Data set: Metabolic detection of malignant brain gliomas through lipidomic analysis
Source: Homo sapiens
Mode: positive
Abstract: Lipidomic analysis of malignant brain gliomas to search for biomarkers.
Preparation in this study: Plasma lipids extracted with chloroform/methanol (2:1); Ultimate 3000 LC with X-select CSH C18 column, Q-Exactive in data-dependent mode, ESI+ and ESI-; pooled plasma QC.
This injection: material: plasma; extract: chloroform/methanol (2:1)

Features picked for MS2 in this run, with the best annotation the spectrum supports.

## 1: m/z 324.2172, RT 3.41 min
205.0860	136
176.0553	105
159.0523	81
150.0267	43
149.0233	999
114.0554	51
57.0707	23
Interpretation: C18H30NO4+; most likely C18H26O4 as [M+NH4]+. No structure assigned. Estimated probability 0.91.
Assigned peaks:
149.0233 C8H5O3+

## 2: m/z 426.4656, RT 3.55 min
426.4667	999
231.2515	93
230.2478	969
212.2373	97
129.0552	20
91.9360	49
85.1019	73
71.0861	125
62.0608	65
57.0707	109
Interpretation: Composition C28H60NO+; not identified further. Estimated probability 0.94.
Assigned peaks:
426.4667 precursor
230.2478 C14H32NO+
212.2373 C14H30N+
85.1019 C6H13+
71.0861 C5H11+
62.0608 C2H8NO+
57.0707 C4H9+

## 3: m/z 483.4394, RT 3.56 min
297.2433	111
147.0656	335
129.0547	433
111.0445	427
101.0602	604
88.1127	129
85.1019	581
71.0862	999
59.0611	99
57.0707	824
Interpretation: C30H59O4+; most likely C30H58O4 as [M+H]+. No structure assigned. Likely class: Fatty Acyls. Estimated probability 0.97.
Assigned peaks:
297.2433 C18H33O3+
147.0656 C6H11O4+
129.0547 C6H9O3+
111.0445 C6H7O2+
101.0602 C5H9O2+
85.1019 C6H13+
71.0862 C5H11+
57.0707 C4H9+
Chance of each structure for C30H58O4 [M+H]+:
bis(10-methylundecyl) hexanedioate, CC(C)CCCCCCCCCOC(=O)CCCCC(=O)OCCCCCCCCCC(C)C 24%
didodecyl hexanedioate, CCCCCCCCCCCCOC(=O)CCCCC(=O)OCCCCCCCCCCCC 9%
bis(2-ethyldecyl) hexanedioate, CCCCCCCCC(CC)COC(=O)CCCCC(=O)OCC(CC)CCCCCCCC 5%
bis(2-butyloctyl) hexanedioate, CCCCCCC(CCCC)COC(=O)CCCCC(=O)OCC(CCCC)CCCCCC 4%
not listed 58%

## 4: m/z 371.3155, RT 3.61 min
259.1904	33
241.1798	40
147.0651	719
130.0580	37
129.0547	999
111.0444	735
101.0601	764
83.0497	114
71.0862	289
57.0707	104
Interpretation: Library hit: Di(2-ethylhexyl) adipate; C22H42O4; [M+H]+; CCCCC(CC)COC(=O)CCCCC(=O)OCC(CC)CCCC.
Assigned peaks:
259.1904 C14H27O4+ from *OC(=O)CCCCC(=O)OCC(CC)CCCC
241.1798 C14H25O3+ from *C(=O)CCCCC(=O)OCC(CC)CCCC
147.0651 C6H11O4+
129.0547 C6H9O3+
111.0444 C6H7O2+
101.0601 C5H9O2+
83.0497 C5H7O+
71.0862 C5H11+
57.0707 C4H9+ from *CCCC

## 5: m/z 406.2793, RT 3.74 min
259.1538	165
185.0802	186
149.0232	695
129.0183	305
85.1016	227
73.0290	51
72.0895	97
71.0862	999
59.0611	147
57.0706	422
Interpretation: C20H40NO7+; most likely C20H36O7 as [M+NH4]+. No structure assigned. Estimated probability 0.95.
Assigned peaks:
259.1538 C13H23O5+
185.0802 C9H13O4+
149.0232 C8H5O3+
129.0183 C5H5O4+
85.1016 C6H13+
73.0290 C3H5O2+
71.0862 C5H11+
57.0706 C4H9+

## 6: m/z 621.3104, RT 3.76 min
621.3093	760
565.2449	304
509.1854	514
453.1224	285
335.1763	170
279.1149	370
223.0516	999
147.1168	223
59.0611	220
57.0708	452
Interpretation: C33H51O7P2+; most likely C33H50O7P2 as [M+H]+. No structure assigned. Estimated probability 0.95.
Assigned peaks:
621.3093 precursor
509.1854 C25H35O7P2+
453.1224 C21H27O7P2+
279.1149 C15H20O3P+
147.1168 C11H15+
57.0708 C4H9+
Chance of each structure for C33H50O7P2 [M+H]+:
CC(C)(C)c1ccc(OP2OCC3(CO2)COP(=O)(Oc2ccc(C(C)(C)C)cc2C(C)(C)C)OC3)c(C(C)(C)C)c1 30%
CC(C)(C)c1ccc(OP2(=O)OCC3(CO2)COP(=O)(c2ccc(C(C)(C)C)cc2C(C)(C)C)OC3)c(C(C)(C)C)c1 (in silico) 3%
not listed 67%

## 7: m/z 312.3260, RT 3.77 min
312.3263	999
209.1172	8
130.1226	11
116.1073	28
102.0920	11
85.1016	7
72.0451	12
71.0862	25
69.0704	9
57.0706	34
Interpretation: C20H42NO+; most likely C20H41NO as [M+H]+. No structure assigned. Estimated probability 0.97.
Assigned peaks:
312.3263 precursor
130.1226 C7H16NO+
116.1073 C6H14NO+
102.0920 C5H12NO+
85.1016 C6H13+
72.0451 C3H6NO+
71.0862 C5H11+
69.0704 C5H9+
57.0706 C4H9+
Chance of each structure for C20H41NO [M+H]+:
N,N-dimethyloctadecanamide, CCCCCCCCCCCCCCCCCC(=O)N(C)C 26%
not listed 74%

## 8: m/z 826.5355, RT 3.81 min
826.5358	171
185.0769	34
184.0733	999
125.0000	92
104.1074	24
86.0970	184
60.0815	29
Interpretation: [M+H]+ of PC 40:10, C48H76NO8P (rule-based lipid annotation).
Assigned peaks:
826.5358 precursor
125.0000 C2H6O4P+
86.0970 C5H12N+
